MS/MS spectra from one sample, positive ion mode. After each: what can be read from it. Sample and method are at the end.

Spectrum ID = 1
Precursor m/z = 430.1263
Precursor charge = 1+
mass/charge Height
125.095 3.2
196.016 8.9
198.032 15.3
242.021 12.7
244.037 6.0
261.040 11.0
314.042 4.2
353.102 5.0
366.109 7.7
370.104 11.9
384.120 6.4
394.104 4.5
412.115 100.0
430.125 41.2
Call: Best formula C25H19NO6 as [M+H]+; not identified further. Elutes at 270 s.

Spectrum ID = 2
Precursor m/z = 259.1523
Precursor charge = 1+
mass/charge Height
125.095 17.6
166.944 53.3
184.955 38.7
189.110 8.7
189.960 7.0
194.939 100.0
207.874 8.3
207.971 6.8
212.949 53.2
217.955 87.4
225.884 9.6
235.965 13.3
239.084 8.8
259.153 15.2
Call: Not annotated. Elutes at 274 s.

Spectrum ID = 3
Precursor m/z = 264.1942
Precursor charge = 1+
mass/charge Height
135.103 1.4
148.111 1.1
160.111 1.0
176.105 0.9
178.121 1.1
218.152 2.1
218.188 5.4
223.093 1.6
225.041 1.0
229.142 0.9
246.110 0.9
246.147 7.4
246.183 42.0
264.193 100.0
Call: Ion C16H26NO2+, likely [M+H]+ of C16H25NO2; structure open. Elutes at 276 s.
Chance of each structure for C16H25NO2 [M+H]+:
  11-pyridin-4-ylundecanoic acid, O=C(O)CCCCCCCCCCc1ccncc1 (10%)
  11-pyridin-2-ylundecanoic acid, O=C(O)CCCCCCCCCCc1ccccn1 (9%)
  something else (81%)

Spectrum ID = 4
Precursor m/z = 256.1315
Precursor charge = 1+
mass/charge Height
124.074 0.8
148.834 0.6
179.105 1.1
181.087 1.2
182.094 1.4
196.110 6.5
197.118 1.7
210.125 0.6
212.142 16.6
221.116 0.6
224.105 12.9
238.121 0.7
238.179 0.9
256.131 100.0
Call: The ion is C16H18NO2+. Elutes at 278 s.

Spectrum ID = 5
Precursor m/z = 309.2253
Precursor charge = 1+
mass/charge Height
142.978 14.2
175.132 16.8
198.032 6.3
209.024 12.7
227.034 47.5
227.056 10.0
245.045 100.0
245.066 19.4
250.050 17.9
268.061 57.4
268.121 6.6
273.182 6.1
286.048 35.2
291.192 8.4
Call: Unknown. Elutes at 279 s.

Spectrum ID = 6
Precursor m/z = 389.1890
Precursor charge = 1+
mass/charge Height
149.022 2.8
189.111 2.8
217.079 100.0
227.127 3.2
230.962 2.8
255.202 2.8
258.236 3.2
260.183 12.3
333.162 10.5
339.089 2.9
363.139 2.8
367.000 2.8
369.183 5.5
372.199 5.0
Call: No confident match or formula. Elutes at 282 s.

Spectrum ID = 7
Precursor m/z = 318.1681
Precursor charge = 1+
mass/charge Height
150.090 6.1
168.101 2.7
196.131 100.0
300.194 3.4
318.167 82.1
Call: The ion is C18H24NO4+. Likely class: Benzene and substituted derivatives. Elutes at 286 s.

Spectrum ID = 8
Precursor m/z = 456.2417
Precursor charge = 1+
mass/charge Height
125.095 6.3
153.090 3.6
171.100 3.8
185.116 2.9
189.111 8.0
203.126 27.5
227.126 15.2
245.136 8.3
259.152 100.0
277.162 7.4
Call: Ion C19H38NO11+, likely [M+NH4]+ of C19H34O11; structure open. Elutes at 287 s.

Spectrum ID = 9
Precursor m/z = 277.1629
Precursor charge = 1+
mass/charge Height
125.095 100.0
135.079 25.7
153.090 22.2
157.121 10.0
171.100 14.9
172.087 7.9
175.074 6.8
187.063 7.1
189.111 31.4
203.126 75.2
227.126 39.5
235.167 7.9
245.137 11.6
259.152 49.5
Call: Ion C13H25O6+, likely [M+H]+ of C13H24O6; structure open. Elutes at 289 s.
Chance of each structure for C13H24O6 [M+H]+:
  9-O-(2,3-dihydroxypropyl) 1-O-methyl nonanedioate, COC(=O)CCCCCCCC(=O)OCC(O)CO (in silico) (7%)
  something else (93%)

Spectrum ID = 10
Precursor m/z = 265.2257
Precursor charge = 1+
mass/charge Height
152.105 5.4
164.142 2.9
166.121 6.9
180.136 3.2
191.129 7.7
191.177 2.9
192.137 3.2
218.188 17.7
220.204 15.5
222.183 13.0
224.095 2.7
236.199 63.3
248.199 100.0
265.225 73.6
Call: The ion is C16H29N2O+. Elutes at 294 s.

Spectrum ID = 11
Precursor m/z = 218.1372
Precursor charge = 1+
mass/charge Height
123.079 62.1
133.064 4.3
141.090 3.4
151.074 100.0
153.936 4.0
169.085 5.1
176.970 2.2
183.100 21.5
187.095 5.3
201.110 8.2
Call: The ion is C10H20NO4+. Elutes at 296 s.

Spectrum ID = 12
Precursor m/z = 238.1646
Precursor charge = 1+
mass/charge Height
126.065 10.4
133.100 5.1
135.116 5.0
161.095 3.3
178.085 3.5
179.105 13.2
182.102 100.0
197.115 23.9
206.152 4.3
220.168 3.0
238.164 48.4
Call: Ion C11H20N5O+, likely [M+H]+ of C11H19N5O; structure open. Likely class: Triazines. Elutes at 297 s.
Chance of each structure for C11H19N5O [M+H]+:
  COc1nc(NC2CC2)nc(NC(C)(C)C)n1 (48%)
  C=CCNc1nc(NC(C)(C)C)nc(OC)n1 (9%)
  something else (43%)

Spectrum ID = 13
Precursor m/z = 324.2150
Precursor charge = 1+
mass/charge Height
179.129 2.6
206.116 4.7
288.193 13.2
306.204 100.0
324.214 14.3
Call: Ion C18H30NO4+, likely [M+H]+ of C18H29NO4; structure open. Elutes at 298 s.

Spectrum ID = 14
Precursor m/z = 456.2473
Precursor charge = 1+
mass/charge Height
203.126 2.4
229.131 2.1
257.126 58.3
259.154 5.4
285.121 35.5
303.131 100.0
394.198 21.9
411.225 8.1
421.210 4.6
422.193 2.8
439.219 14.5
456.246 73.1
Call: The ion is C25H34N3O5+. Elutes at 299 s.

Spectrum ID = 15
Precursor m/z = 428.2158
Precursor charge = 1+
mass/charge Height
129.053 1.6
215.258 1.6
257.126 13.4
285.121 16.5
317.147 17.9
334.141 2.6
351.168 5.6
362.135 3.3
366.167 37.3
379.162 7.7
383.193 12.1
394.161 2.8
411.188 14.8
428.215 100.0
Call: The ion is C23H30N3O5+. Elutes at 301 s.

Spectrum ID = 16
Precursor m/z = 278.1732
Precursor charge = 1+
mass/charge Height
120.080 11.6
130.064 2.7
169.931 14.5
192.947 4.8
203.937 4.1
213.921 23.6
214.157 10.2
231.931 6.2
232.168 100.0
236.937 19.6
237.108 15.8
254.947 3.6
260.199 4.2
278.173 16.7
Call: Ion C16H24NO3+, likely [M+H]+ of C16H23NO3; structure open. Elutes at 306 s.

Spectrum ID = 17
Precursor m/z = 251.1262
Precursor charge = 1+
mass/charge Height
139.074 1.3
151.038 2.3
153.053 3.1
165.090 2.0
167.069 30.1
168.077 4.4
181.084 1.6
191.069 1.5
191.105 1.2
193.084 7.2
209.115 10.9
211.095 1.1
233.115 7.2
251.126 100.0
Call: Ion C14H19O4+, likely [M+H]+ of C14H18O4; structure open. Elutes at 307 s.

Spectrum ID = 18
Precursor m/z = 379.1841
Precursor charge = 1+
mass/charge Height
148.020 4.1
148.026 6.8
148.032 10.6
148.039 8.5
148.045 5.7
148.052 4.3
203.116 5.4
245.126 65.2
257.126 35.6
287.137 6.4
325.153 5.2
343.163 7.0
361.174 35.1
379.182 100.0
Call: Ion C19H27N2O6+, likely [M+H]+ of C19H26N2O6; structure open. Elutes at 310 s.
Chance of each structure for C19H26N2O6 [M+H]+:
  Cc1cc2c3c(c1C)C(C)CCn3c(=O)c(=O)n2CC(O)C(O)C(O)CO (43%)
  CC(O)C(O)C(O)C(O)C1N2CC3(C)CN1CC1(C=C(C=O)C(=O)C=C31)C2 (in silico) (5%)
  something else (52%)

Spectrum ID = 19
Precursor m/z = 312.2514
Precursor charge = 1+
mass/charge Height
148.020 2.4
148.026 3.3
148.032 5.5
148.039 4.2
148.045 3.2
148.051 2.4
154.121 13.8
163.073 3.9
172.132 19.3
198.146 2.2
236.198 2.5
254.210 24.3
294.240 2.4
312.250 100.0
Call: The ion is C18H34NO3+. Elutes at 316 s.

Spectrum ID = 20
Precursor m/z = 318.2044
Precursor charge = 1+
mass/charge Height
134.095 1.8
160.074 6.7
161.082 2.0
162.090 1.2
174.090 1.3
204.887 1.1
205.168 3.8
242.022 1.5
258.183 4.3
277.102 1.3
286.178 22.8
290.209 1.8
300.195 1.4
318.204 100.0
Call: The ion is C19H28NO3+. Elutes at 321 s.

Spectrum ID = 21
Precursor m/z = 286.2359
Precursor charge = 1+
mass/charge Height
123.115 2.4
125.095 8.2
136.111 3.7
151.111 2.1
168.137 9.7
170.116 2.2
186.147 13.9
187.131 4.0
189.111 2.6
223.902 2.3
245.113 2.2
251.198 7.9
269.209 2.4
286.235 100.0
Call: Tentative composition C16H32NO3+. Elutes at 323 s.

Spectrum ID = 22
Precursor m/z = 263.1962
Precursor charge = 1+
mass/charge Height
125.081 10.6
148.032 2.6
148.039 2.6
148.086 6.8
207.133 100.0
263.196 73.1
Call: Ion C13H23N6+, likely [M+H]+ of C13H22N6; structure open. Elutes at 324 s.
Chance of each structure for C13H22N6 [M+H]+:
  CC(C)(C)Nc1nc(NC2CC2)nc(NC2CC2)n1 (in silico) (16%)
  C=CCNc1nc(NCC=C)nc(NC(C)(C)C)n1 (in silico) (3%)
  something else (81%)

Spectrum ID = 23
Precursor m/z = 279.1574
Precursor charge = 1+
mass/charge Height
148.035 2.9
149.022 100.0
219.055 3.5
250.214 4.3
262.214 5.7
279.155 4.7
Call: Ion C16H23O4+, likely [M+H]+ of C16H22O4; structure open. Likely class: Benzene and substituted derivatives. Elutes at 330 s.
Chance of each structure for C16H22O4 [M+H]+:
  Dibutyl phthalate, CCCCOC(=O)c1ccccc1C(=O)OCCCC (10%)
  Octyl hydrogen phthalate, CCCCCCCCOC(=O)c1ccccc1C(=O)O (4%)
  Diisobutyl phthalate, CC(C)COC(=O)c1ccccc1C(=O)OCC(C)C (4%)
  something else (82%)

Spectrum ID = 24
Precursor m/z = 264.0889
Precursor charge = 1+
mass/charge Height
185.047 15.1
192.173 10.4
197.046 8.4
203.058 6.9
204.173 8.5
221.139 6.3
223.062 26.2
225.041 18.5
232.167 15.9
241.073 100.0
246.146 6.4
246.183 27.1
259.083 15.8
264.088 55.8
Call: No annotation. Elutes at 330 s.

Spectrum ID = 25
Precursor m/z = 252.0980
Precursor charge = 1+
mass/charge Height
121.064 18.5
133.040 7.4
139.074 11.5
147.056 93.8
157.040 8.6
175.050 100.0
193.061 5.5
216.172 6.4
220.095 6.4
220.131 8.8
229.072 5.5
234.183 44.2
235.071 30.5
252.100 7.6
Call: Ion C10H19ClNO4+, likely [M+NH4]+ of C10H15ClO4; structure open. Elutes at 334 s.

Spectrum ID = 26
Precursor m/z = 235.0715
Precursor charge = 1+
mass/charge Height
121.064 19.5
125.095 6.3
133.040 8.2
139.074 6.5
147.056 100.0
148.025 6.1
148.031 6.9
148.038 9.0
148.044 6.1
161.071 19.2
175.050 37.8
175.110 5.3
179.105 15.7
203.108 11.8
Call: The ion is C11H16KO3+. This ion alone may not settle the call. Elutes at 334 s.

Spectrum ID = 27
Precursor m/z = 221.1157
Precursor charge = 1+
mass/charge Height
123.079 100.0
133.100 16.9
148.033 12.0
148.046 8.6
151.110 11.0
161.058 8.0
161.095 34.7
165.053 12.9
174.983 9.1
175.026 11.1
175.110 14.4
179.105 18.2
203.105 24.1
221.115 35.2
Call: The ion is C13H17O3+. Elutes at 339 s.

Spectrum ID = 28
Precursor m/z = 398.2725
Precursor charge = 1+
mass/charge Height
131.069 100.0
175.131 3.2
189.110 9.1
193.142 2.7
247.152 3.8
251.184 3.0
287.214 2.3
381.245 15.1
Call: Ion C18H40NO8+, likely [M+NH4]+ of C18H36O8; structure open. Elutes at 340 s.
Chance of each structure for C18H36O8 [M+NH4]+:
  CC(O)COC(C)COC(C)COC(C)COC(C)COC(C)C(=O)O (in silico) (14%)
  CC(O)COC(C)COC(C)COC(C)C(=O)OC(C)COC(C)CO (5%)
  something else (81%)

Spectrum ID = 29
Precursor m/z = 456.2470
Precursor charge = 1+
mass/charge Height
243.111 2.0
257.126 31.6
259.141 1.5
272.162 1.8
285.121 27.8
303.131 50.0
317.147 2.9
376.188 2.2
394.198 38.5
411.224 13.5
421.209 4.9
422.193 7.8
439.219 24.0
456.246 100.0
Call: The ion is C25H34N3O5+. Elutes at 342 s.

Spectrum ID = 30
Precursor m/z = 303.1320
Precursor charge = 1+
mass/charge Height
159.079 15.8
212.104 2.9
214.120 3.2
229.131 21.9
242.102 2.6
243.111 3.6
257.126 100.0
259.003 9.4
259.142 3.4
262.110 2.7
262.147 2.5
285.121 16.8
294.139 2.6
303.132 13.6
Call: The ion is C16H19N2O4+. May be an in-source fragment of scan 29. Elutes at 342 s.

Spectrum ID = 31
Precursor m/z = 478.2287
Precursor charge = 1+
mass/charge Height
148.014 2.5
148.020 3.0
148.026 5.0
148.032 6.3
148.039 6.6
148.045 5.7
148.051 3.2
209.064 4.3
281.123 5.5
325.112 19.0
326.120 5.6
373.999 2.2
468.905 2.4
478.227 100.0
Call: The ion is C25H33N3NaO5+. This ion alone may not settle the call. Elutes at 343 s.

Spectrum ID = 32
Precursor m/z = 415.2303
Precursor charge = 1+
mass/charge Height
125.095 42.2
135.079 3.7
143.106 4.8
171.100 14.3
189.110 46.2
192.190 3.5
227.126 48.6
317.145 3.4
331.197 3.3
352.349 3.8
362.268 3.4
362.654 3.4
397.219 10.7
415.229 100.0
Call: The ion is C21H35O8+. Elutes at 345 s.

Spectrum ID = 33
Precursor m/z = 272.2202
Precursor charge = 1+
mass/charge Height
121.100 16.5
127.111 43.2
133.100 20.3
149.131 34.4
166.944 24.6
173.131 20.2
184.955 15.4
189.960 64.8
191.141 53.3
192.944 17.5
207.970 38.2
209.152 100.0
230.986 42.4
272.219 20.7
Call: Ion C15H30NO3+, likely [M+NH4]+ of C15H26O3; structure open. Elutes at 346 s.

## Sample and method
Listed for the study as a whole: Synechococcus, environmental samples
Mass spectrometer: Orbitrap Fusion
Preparation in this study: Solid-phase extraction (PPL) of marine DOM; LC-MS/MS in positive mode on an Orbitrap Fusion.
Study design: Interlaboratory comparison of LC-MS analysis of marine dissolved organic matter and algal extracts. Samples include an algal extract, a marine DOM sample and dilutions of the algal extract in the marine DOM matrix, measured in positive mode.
Method: positive mode MS2, Orbitrap Fusion
Material: algal extract
Data set: DOM Interlab-LCMS 2021 - lab20
